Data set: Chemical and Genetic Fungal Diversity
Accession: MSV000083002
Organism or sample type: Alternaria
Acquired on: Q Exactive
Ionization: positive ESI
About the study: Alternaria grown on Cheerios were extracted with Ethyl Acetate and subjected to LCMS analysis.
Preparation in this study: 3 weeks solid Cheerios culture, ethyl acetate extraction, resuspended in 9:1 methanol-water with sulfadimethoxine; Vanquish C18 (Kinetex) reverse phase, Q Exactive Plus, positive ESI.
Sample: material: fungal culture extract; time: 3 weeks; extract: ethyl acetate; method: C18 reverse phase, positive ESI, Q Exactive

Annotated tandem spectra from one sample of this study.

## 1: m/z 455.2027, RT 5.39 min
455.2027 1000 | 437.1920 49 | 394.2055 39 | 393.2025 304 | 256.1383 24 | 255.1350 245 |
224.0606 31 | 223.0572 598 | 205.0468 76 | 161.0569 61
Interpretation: C24H32NaO7+; most likely C24H32O7 as [M+Na]+. No structure assigned. Estimated probability 0.96.
Fragment ions: 455.2027 precursor; 437.1920 C24H30NaO6+ (loss of H2O); 393.2025 C23H30NaO4+ (loss of CH2O3); 255.1350 C15H20NaO2+; 223.0572 C9H12NaO5+; 205.0468 C9H10NaO4+; 161.0569 C8H10NaO2+

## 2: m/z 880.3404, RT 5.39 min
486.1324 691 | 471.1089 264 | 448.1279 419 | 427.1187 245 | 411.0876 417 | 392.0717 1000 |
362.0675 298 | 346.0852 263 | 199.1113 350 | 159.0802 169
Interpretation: Unassigned.

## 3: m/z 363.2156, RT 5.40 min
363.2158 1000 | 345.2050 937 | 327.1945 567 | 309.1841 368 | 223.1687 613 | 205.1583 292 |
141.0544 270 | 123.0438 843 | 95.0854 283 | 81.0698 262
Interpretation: Composition C21H31O5+; not identified further. Class: Prenol lipids. Estimated probability 1.00.
Fragment ions: 363.2158 precursor; 345.2050 C21H29O4+ (loss of H2O); 327.1945 C21H27O3+ (loss of 2 H2O); 309.1841 C21H25O2+ (loss of 3 H2O); 223.1687 C14H23O2+; 205.1583 C14H21O+; 141.0544 C7H9O3+; 123.0438 C7H7O2+; 95.0854 C7H11+; 81.0698 C6H9+

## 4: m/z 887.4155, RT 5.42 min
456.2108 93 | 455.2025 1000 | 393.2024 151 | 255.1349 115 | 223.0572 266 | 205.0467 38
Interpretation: No annotation.

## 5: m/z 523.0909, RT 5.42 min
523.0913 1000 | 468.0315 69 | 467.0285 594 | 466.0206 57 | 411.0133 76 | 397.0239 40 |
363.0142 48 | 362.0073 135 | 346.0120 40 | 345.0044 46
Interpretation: Not annotated.

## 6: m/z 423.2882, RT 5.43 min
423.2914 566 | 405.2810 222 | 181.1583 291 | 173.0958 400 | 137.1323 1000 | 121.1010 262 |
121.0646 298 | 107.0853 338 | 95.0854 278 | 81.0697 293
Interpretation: No annotation.

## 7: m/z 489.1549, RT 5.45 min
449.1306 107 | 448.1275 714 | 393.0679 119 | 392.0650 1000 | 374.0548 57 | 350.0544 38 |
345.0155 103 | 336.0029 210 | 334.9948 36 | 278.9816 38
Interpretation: Not annotated.

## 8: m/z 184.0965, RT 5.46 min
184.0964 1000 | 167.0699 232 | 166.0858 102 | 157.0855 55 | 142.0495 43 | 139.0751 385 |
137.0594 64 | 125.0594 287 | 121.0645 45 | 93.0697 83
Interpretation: C9H14NO3+; most likely C9H13NO3 as [M+H]+. No structure assigned. Estimated probability 0.92.
Fragment ions: 184.0964 precursor; 167.0699 C9H11O3+ (loss of NH3); 166.0858 C9H12NO2+ (loss of H2O); 157.0855 C8H13O3+ (loss of HCN); 142.0495 C6H8NO3+ (loss of C3H6); 139.0751 C8H11O2+ (loss of CH3NO); 137.0594 C8H9O2+ (loss of CH5NO); 125.0594 C7H9O2+ (loss of C2H5NO); 121.0645 C8H9O+ (loss of CH5NO2); 93.0697 C7H9+ (loss of C2H5NO3)
Possible structures for C9H13NO3 [M+H]+ (probability): 3-Aipta, CC(=O)C1=C(O)C(C(C)C)NC1=O: 15%; other: 85%

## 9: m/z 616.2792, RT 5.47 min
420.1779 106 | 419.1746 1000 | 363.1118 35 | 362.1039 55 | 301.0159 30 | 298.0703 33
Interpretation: No annotation.

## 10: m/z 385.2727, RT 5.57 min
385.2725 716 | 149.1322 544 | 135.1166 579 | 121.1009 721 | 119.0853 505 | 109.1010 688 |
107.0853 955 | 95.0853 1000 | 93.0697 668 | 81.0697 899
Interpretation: Composition C25H37O3+; not identified further. Estimated probability 1.00.
Fragment ions: 385.2725 precursor; 149.1322 C11H17+; 135.1166 C10H15+; 119.0853 C9H11+; 109.1010 C8H13+; 107.0853 C8H11+; 95.0853 C7H11+; 93.0697 C7H9+; 81.0697 C6H9+

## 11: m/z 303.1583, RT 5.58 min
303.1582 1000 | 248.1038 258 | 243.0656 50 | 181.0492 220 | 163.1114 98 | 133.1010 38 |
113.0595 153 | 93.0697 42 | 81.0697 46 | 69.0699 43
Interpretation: Composition C18H23O4+; not identified further. Estimated probability 0.98.
Fragment ions: 303.1582 precursor; 248.1038 C14H16O4+•; 181.0492 C9H9O4+; 163.1114 C11H15O+; 133.1010 C10H13+; 113.0595 C6H9O2+; 93.0697 C7H9+; 81.0697 C6H9+; 69.0699 C5H9+

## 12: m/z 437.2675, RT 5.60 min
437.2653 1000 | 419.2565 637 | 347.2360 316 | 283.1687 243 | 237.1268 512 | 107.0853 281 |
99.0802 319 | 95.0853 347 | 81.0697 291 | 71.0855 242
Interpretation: Composition C28H37O4+; not identified further. Estimated probability 0.99.
Fragment ions: 437.2653 precursor; 419.2565 C28H35O3+ (loss of H2O); 347.2360 C25H31O+ (loss of C3H6O3); 283.1687 C19H23O2+; 237.1268 C17H17O+; 107.0853 C8H11+; 99.0802 C6H11O+; 95.0853 C7H11+; 81.0697 C6H9+; 71.0855 C5H11+

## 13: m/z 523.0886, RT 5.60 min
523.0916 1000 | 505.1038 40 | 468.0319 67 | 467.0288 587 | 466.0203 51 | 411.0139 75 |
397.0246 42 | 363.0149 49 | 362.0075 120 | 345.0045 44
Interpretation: Unassigned.

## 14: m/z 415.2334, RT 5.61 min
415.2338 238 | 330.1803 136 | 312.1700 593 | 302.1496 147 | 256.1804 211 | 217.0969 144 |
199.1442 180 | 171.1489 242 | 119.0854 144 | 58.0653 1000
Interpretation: Level 3: C22H30N4O4 | [M+H]+ | Tentoxin or isomer | CC(C)CC1NC(=O)C(C)N(C)C(=O)CNC(=O)C(=Cc2ccccc2)N(C)C1=O.
Fragment ions: 415.2338 precursor; 330.1803 C18H24N3O3+ (loss of C4H7NO); 312.1700 C18H22N3O2+; 302.1496 C16H20N3O3+; 256.1804 C16H22N3+; 217.0969 C12H13N2O2+; 199.1442 C10H19N2O2+; 171.1489 C9H19N2O+; 58.0653 C3H8N+

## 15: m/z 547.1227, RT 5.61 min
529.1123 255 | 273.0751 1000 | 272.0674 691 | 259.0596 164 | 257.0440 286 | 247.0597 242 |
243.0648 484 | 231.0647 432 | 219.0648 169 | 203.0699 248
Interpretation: C29H23O11+; most likely C29H22O11 as [M+H]+. No structure assigned. Estimated probability 0.91.
Fragment ions: 529.1123 C29H21O10+ (loss of H2O); 273.0751 C15H13O5+; 272.0674 C15H12O5+•; 259.0596 C14H11O5+; 257.0440 C14H9O5+; 247.0597 C13H11O5+; 243.0648 C14H11O4+; 231.0647 C13H11O4+; 219.0648 C12H11O4+; 203.0699 C12H11O3+

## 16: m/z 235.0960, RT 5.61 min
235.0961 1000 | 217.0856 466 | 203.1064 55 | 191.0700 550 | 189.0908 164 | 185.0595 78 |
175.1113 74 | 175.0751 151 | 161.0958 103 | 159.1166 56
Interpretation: Composition C13H15O4+; not identified further. Estimated probability 1.00.
Fragment ions: 235.0961 precursor; 217.0856 C13H13O3+ (loss of H2O); 191.0700 C11H11O3+ (loss of C2H4O); 189.0908 C12H13O2+ (loss of CH2O2); 185.0595 C12H9O2+ (loss of CH6O2); 175.0751 C11H11O2+ (loss of C2H4O2); 161.0958 C11H13O+ (loss of C2H2O3)

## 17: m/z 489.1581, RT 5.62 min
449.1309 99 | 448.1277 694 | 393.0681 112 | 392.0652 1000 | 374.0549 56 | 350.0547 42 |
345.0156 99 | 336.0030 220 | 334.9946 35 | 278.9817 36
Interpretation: No confident match or formula.

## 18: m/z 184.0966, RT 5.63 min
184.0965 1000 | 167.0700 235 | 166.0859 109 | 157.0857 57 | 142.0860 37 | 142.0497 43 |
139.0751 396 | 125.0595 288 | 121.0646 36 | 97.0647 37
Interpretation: C9H14NO3+; most likely C9H13NO3 as [M+H]+. No structure assigned. Estimated probability 0.93.
Fragment ions: 184.0965 precursor; 167.0700 C9H11O3+ (loss of NH3); 166.0859 C9H12NO2+ (loss of H2O); 157.0857 C8H13O3+ (loss of HCN); 142.0860 C7H12NO2+ (loss of C2H2O); 142.0497 C6H8NO3+ (loss of C3H6); 139.0751 C8H11O2+ (loss of CH3NO); 125.0595 C7H9O2+ (loss of C2H5NO); 121.0646 C8H9O+ (loss of CH5NO2); 97.0647 C6H9O+ (loss of C3H5NO2)
Possible structures for C9H13NO3 [M+H]+ (probability): 3-Aipta, CC(=O)C1=C(O)C(C(C)C)NC1=O: 15%; other: 85%

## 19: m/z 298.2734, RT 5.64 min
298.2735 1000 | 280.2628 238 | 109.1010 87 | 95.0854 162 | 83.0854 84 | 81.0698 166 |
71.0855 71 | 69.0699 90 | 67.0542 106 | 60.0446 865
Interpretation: Composition C18H36NO2+; not identified further. Estimated probability 1.00.
Fragment ions: 298.2735 precursor; 280.2628 C18H34NO+ (loss of H2O); 109.1010 C8H13+; 95.0854 C7H11+; 83.0854 C6H11+; 81.0698 C6H9+; 71.0855 C5H11+; 69.0699 C5H9+; 67.0542 C5H7+; 60.0446 C2H6NO+

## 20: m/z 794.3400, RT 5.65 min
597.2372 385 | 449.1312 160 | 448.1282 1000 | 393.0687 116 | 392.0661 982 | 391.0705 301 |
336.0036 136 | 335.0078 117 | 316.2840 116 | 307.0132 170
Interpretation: Not annotated.

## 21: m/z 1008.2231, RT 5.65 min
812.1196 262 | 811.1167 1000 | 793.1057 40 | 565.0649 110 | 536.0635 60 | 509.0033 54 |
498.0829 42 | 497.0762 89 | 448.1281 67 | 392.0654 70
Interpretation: Not annotated.

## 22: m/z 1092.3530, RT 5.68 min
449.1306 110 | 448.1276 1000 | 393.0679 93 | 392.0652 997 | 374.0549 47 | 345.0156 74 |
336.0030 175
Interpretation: Not annotated.

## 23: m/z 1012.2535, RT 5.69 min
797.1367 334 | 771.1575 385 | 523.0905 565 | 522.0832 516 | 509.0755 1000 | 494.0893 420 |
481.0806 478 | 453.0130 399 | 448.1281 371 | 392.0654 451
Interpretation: Unknown.

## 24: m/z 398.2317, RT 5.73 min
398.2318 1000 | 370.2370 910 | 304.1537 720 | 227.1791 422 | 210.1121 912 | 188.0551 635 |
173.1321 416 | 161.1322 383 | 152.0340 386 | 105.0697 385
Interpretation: C24H32NO4+; most likely C24H31NO4 as [M+H]+. No structure assigned. Estimated probability 0.96.
Fragment ions: 398.2318 precursor; 370.2370 C23H32NO3+ (loss of CO); 304.1537 C17H22NO4+ (loss of C7H10); 227.1791 C17H23+; 210.1121 C11H16NO3+; 173.1321 C13H17+; 161.1322 C12H17+; 152.0340 C7H6NO3+; 105.0697 C8H9+
Possible structures for C24H31NO4 [M+H]+ (probability): Altercrasin E, CC=CC1C=C2C=CC3CC(C)CCC3C2(C)C(=O)C12C(=O)NC(C(C)O)C2=O: 10%; CC=CC=CC1C=CC2CC(C)C=CC2C1(C)C(O)=C1C(=O)NC(C(C)O)C1=O (in silico): 10%; other: 80%

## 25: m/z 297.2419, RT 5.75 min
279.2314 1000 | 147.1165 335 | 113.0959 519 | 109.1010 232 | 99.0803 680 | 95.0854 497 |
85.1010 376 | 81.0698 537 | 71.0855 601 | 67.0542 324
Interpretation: Composition C18H33O3+; not identified further. Estimated probability 1.00.
Fragment ions: 279.2314 C18H31O2+ (loss of H2O); 147.1165 C11H15+; 113.0959 C7H13O+; 109.1010 C8H13+; 99.0803 C6H11O+; 95.0854 C7H11+; 85.1010 C6H13+; 81.0698 C6H9+; 71.0855 C5H11+; 67.0542 C5H7+

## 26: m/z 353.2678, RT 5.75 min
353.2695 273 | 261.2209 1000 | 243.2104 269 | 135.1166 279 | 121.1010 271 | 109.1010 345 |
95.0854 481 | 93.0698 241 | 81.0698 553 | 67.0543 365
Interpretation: Composition C21H37O4+; not identified further. Estimated probability 1.00.
Fragment ions: 353.2695 precursor; 261.2209 C18H29O+ (loss of C3H8O3); 243.2104 C18H27+; 135.1166 C10H15+; 109.1010 C8H13+; 95.0854 C7H11+; 93.0698 C7H9+; 81.0698 C6H9+; 67.0543 C5H7+

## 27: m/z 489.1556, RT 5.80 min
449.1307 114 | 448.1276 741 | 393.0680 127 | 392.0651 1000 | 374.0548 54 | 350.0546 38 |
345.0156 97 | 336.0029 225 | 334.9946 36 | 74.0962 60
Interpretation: Not annotated.

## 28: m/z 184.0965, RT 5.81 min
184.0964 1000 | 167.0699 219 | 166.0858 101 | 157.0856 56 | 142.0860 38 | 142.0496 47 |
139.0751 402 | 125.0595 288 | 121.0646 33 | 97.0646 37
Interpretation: C9H14NO3+; most likely C9H13NO3 as [M+H]+. No structure assigned. Estimated probability 0.93.
Fragment ions: 184.0964 precursor; 167.0699 C9H11O3+ (loss of NH3); 166.0858 C9H12NO2+ (loss of H2O); 157.0856 C8H13O3+ (loss of HCN); 142.0860 C7H12NO2+ (loss of C2H2O); 142.0496 C6H8NO3+ (loss of C3H6); 139.0751 C8H11O2+ (loss of CH3NO); 125.0595 C7H9O2+ (loss of C2H5NO); 121.0646 C8H9O+ (loss of CH5NO2); 97.0646 C6H9O+ (loss of C3H5NO2)
Possible structures for C9H13NO3 [M+H]+ (probability): 3-Aipta, CC(=O)C1=C(O)C(C(C)C)NC1=O: 15%; other: 85%

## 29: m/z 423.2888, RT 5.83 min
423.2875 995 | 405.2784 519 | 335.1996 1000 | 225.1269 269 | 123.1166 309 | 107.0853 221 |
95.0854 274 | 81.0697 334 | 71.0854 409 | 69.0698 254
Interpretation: Composition C28H39O3+; not identified further. Estimated probability 0.97.
Fragment ions: 423.2875 precursor; 405.2784 C28H37O2+ (loss of H2O); 335.1996 C23H27O2+ (loss of C5H12O); 225.1269 C16H17O+; 123.1166 C9H15+; 107.0853 C8H11+; 95.0854 C7H11+; 81.0697 C6H9+; 71.0854 C5H11+; 69.0698 C5H9+

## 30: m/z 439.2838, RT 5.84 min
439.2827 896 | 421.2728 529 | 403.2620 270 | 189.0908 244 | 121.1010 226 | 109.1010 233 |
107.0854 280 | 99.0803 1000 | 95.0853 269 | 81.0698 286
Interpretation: Composition C28H39O4+; not identified further. Estimated probability 0.99.
Fragment ions: 439.2827 precursor; 421.2728 C28H37O3+ (loss of H2O); 403.2620 C28H35O2+ (loss of 2 H2O); 189.0908 C12H13O2+; 109.1010 C8H13+; 107.0854 C8H11+; 99.0803 C6H11O+; 95.0853 C7H11+; 81.0698 C6H9+
